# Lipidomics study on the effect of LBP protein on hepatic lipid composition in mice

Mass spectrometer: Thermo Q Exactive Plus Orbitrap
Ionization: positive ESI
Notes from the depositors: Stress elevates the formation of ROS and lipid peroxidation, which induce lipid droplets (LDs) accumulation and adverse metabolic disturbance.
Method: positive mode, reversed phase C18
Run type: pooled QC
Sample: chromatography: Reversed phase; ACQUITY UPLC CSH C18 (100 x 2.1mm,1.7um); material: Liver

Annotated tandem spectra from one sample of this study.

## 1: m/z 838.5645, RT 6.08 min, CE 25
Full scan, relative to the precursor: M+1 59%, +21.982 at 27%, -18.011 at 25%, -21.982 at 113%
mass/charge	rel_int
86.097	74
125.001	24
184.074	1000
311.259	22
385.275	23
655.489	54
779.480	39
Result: Ion formula C46H81NO10P+; adduct and structure open. Class: Glycerophospholipids. Estimated probability 0.97.
Annotated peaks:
655.489 C41H68O4P+ (C5H13NO6 lost)
184.074 C5H15NO4P+
86.097 C5H12N+

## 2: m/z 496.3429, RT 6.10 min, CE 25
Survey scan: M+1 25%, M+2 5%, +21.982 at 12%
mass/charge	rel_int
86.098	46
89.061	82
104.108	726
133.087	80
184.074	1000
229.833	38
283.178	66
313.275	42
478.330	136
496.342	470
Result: LPC 16:0, C24H50NO7P, [M+H]+; lysophosphatidylcholine by its class-specific fragments.
Annotated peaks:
496.342 C24H51NO7P+ precursor
184.074 C5H15NO4P+
104.108 C5H14NO+
86.098 C5H12N+

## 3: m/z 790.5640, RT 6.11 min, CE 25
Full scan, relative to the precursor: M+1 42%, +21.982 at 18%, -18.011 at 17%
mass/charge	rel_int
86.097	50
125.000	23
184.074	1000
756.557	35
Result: Likely formula C42H80NO10P ([M+H]+, ion C42H81NO10P+). Estimated probability 0.94.
Annotated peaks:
184.074 C5H15NO4P+
86.097 C5H12N+

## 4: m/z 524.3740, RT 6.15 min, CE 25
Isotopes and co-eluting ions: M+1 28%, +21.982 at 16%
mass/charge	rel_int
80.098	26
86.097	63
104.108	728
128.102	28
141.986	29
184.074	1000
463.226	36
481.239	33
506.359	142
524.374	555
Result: lysophosphatidylcholine; LPC 18:0; C26H54NO7P; [M+H]+.
Annotated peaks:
524.374 C26H55NO7P+ precursor
184.074 C5H15NO4P+
104.108 C5H14NO+
86.097 C5H12N+

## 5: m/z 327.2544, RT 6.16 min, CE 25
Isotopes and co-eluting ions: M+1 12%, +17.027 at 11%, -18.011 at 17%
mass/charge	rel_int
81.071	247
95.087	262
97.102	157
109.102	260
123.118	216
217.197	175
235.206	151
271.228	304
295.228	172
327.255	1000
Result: Ion formula C19H35O4+; adduct and structure open. Estimated probability 0.97.
Annotated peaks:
327.255 C19H35O4+ precursor
295.228 C18H31O3+ (CH4O lost)
271.228 C16H31O3+ (C3H4O lost)
217.197 C16H25+ (C3H10O4 lost)
123.118 C9H15+
109.102 C8H13+
97.102 C7H13+
95.087 C7H11+
81.071 C6H9+

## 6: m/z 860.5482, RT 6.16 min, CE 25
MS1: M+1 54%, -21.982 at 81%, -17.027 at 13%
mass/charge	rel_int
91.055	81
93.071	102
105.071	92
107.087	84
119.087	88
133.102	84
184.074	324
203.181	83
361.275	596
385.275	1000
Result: Likely formula C48H78NO10P ([M+H]+, ion C48H79NO10P+). Class: Glycerophospholipids. Estimated probability 0.91.
Annotated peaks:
203.181 C15H23+
184.074 C5H15NO4P+
133.102 C10H13+
119.087 C9H11+
107.087 C8H11+
105.071 C8H9+
93.071 C7H9+
91.055 C7H7+

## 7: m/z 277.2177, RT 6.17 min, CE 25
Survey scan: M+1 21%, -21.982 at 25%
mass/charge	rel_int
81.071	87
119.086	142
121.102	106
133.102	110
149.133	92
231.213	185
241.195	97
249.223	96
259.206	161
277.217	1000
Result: Ion formula C18H29O2+; adduct and structure open. Estimated probability 1.00.
Annotated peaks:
277.217 C18H29O2+ precursor
249.223 C17H29O+ (CO lost)
231.213 C17H27+ (CH2O2 lost)
149.133 C11H17+ (C7H12O2 lost)
133.102 C10H13+ (C8H16O2 lost)
121.102 C9H13+ (C9H16O2 lost)
119.086 C9H11+ (C9H18O2 lost)
81.071 C6H9+ (C12H20O2 lost)

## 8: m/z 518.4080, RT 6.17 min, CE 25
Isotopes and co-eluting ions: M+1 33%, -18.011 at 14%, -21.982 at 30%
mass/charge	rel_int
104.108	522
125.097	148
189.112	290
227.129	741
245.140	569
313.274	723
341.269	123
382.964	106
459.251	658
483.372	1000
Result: Ion formula C28H56NO7+; adduct and structure open. Class: Glycerolipids. Estimated probability 0.99.
Annotated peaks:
483.372 C28H51O6+ (H2O + NH3 lost)
245.140 C12H21O5+
227.129 C12H19O4+
125.097 C8H13O+

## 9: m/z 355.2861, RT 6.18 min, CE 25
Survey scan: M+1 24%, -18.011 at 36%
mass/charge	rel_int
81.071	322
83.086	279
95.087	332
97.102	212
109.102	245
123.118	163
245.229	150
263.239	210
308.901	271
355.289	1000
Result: Ion formula C21H39O4+; adduct and structure open. Estimated probability 0.99.
Annotated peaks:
355.289 C21H39O4+ precursor
263.239 C18H31O+ (C3H8O3 lost)
245.229 C18H29+ (C3H10O4 lost)
123.118 C9H15+
109.102 C8H13+
97.102 C7H13+
95.087 C7H11+
83.086 C6H11+
81.071 C6H9+

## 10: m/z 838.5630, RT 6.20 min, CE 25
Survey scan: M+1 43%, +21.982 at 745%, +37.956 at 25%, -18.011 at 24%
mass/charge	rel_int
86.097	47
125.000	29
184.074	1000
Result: Ion formula C46H81NO10P+; adduct and structure open. Estimated probability 0.97.
Annotated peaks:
184.074 C5H15NO4P+
86.097 C5H12N+

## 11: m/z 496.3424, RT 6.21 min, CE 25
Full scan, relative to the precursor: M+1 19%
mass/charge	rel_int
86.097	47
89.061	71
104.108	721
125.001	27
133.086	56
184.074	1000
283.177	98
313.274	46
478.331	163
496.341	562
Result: Level 3: LPC 16:0 | C24H50NO7P | [M+H]+.
Annotated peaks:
496.341 C24H51NO7P+ precursor
478.331 C24H49NO6P+ (H2O lost)
184.074 C5H15NO4P+
104.108 C5H14NO+
86.097 C5H12N+

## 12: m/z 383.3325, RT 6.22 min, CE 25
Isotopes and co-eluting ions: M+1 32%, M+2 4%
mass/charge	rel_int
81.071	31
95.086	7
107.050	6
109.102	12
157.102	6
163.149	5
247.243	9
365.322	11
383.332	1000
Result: Ion formula C27H43O+; adduct and structure open. Class: Steroids and steroid derivatives. Estimated probability 1.00.
Annotated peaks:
383.332 C27H43O+ precursor
365.322 C27H41+ (H2O lost)
163.149 C12H19+
157.102 C12H13+
109.102 C8H13+
107.050 C7H7O+
95.086 C7H11+
81.071 C6H9+

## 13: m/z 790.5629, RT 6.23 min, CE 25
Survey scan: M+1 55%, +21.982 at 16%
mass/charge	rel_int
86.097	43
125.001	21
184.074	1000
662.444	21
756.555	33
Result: Likely formula C42H80NO10P ([M+H]+, ion C42H81NO10P+). Class: Glycerophospholipids. Estimated probability 0.94.
Annotated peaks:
184.074 C5H15NO4P+
86.097 C5H12N+

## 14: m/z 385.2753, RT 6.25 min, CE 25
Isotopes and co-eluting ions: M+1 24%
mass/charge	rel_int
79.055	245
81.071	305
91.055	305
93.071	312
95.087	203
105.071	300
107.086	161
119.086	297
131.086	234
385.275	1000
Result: Ion formula C25H37O3+; adduct and structure open. Estimated probability 1.00.
Annotated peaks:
385.275 C25H37O3+ precursor
131.086 C10H11+
119.086 C9H11+
107.086 C8H11+
105.071 C8H9+
95.087 C7H11+
93.071 C7H9+
91.055 C7H7+
81.071 C6H9+
79.055 C6H7+

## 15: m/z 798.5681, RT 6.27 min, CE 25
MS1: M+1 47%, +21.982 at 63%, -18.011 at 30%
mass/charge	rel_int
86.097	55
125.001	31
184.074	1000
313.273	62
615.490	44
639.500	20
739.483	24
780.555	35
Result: Lipid PC 36:4;O (C44H80NO9P, [M+H]+); chains and positions are not fixed. Estimated probability 0.96.
Annotated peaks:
184.074 C5H15NO4P+
86.097 C5H12N+

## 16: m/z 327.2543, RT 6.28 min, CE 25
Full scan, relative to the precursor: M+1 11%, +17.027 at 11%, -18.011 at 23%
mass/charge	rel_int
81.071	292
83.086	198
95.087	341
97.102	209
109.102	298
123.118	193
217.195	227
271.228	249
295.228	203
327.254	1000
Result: Ion formula C19H35O4+; adduct and structure open. Estimated probability 0.98.
Annotated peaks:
327.254 C19H35O4+ precursor
295.228 C18H31O3+ (CH4O lost)
123.118 C9H15+
109.102 C8H13+
97.102 C7H13+
95.087 C7H11+
83.086 C6H11+
81.071 C6H9+

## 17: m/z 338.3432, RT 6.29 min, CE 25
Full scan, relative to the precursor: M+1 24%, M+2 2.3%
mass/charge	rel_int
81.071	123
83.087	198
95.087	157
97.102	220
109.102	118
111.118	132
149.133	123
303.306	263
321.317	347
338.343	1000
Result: Likely formula C22H43NO ([M+H]+, ion C22H44NO+). Class: Fatty Acyls. Estimated probability 0.99.
Annotated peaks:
338.343 C22H44NO+ precursor
321.317 C22H41O+ (NH3 lost)
303.306 C22H39+ (H2O + NH3 lost)
149.133 C11H17+ (C11H27NO lost)
111.118 C8H15+
109.102 C8H13+
97.102 C7H13+
95.087 C7H11+
83.087 C6H11+
81.071 C6H9+

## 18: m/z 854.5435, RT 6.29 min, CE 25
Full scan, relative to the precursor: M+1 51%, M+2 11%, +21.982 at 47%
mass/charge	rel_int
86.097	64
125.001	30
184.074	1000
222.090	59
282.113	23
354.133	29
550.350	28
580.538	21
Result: No confident match or formula.

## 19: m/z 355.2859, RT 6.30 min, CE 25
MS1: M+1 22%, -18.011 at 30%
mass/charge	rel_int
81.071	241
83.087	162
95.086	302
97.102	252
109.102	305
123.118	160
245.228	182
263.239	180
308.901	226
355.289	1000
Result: Ion formula C21H39O4+; adduct and structure open. Estimated probability 0.99.
Annotated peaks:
355.289 C21H39O4+ precursor
263.239 C18H31O+ (C3H8O3 lost)
245.228 C18H29+ (C3H10O4 lost)
123.118 C9H15+
109.102 C8H13+
97.102 C7H13+
95.086 C7H11+
83.087 C6H11+
81.071 C6H9+

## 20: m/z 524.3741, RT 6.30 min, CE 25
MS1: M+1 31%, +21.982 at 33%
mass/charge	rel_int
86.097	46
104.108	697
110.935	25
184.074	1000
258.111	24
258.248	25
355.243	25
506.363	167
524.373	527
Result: lysophosphatidylcholine; LPC 18:0; C26H54NO7P; [M+H]+.
Annotated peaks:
524.373 C26H55NO7P+ precursor
506.363 C26H53NO6P+ (H2O lost)
184.074 C5H15NO4P+
104.108 C5H14NO+
86.097 C5H12N+

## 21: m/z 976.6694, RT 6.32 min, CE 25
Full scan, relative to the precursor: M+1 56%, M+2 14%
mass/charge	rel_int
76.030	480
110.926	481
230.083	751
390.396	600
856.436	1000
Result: Unassigned.

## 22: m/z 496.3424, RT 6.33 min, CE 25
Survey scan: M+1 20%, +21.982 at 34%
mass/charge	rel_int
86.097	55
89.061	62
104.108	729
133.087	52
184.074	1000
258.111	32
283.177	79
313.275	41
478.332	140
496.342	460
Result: LPC 16:0, C24H50NO7P, [M+H]+; lysophosphatidylcholine by its class-specific fragments. Branching and the place of the chain on the backbone are not determined.
Annotated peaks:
496.342 C24H51NO7P+ precursor
478.332 C24H49NO6P+ (H2O lost)
184.074 C5H15NO4P+
104.108 C5H14NO+
86.097 C5H12N+

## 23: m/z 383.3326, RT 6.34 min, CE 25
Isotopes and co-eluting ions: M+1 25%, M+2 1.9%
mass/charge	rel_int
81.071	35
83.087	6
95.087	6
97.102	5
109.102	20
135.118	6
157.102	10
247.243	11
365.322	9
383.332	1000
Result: Ion formula C27H43O+; adduct and structure open. Class: Steroids and steroid derivatives. Estimated probability 1.00.
Annotated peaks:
383.332 C27H43O+ precursor
247.243 C18H31+ (C9H12O lost)
157.102 C12H13+
135.118 C10H15+
109.102 C8H13+
97.102 C7H13+
95.087 C7H11+
83.087 C6H11+
81.071 C6H9+

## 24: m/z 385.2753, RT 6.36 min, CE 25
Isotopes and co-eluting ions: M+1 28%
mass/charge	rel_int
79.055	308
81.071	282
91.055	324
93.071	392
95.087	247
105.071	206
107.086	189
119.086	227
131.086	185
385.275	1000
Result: Ion formula C25H37O3+; adduct and structure open. Possibly formed in the source. Estimated probability 1.00.
Annotated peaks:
385.275 C25H37O3+ precursor
131.086 C10H11+
119.086 C9H11+
107.086 C8H11+
105.071 C8H9+
95.087 C7H11+
93.071 C7H9+
91.055 C7H7+
81.071 C6H9+
79.055 C6H7+

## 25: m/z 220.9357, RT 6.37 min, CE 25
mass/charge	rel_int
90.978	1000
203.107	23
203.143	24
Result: Not annotated.

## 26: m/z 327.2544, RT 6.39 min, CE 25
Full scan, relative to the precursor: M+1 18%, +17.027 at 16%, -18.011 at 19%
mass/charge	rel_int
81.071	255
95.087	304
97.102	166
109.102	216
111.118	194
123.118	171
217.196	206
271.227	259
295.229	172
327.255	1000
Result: Ion formula C19H35O4+; adduct and structure open. Estimated probability 0.97.
Annotated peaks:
327.255 C19H35O4+ precursor
295.229 C18H31O3+ (CH4O lost)
123.118 C9H15+
111.118 C8H15+
109.102 C8H13+
97.102 C7H13+
95.087 C7H11+
81.071 C6H9+

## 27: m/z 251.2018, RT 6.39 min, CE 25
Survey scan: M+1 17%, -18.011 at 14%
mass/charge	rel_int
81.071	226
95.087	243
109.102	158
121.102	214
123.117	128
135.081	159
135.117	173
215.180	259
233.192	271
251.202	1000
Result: Ion formula C16H27O2+; adduct and structure open. Estimated probability 1.00.
Annotated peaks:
251.202 C16H27O2+ precursor
233.192 C16H25O+ (H2O lost)
135.117 C10H15+ (C6H12O2 lost)
135.081 C9H11O+ (C7H16O lost)
123.117 C9H15+ (C7H12O2 lost)
121.102 C9H13+ (C7H14O2 lost)
109.102 C8H13+ (C8H14O2 lost)
95.087 C7H11+ (C9H16O2 lost)
81.071 C6H9+ (C10H18O2 lost)

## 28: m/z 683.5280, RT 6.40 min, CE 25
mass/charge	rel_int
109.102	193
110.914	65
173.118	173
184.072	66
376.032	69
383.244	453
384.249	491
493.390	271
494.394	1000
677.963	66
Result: No annotation.

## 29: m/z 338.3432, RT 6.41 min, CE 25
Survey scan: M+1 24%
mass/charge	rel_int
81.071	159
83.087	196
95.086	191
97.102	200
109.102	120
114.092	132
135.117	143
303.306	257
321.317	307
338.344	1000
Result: Likely formula C22H43NO ([M+H]+, ion C22H44NO+). Class: Fatty Acyls. Estimated probability 0.98.
Annotated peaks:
338.344 C22H44NO+ precursor
321.317 C22H41O+ (NH3 lost)
303.306 C22H39+ (H2O + NH3 lost)
135.117 C10H15+
114.092 C6H12NO+
109.102 C8H13+
97.102 C7H13+
95.086 C7H11+
83.087 C6H11+
81.071 C6H9+

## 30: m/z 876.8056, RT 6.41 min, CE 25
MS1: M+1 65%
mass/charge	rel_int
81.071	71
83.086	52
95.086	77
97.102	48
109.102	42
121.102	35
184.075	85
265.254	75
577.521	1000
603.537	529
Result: [M+NH4]+ of TG 52:2, C55H102O6 (rule-based lipid annotation).
Annotated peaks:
109.102 C8H13+
97.102 C7H13+
95.086 C7H11+
83.086 C6H11+
81.071 C6H9+
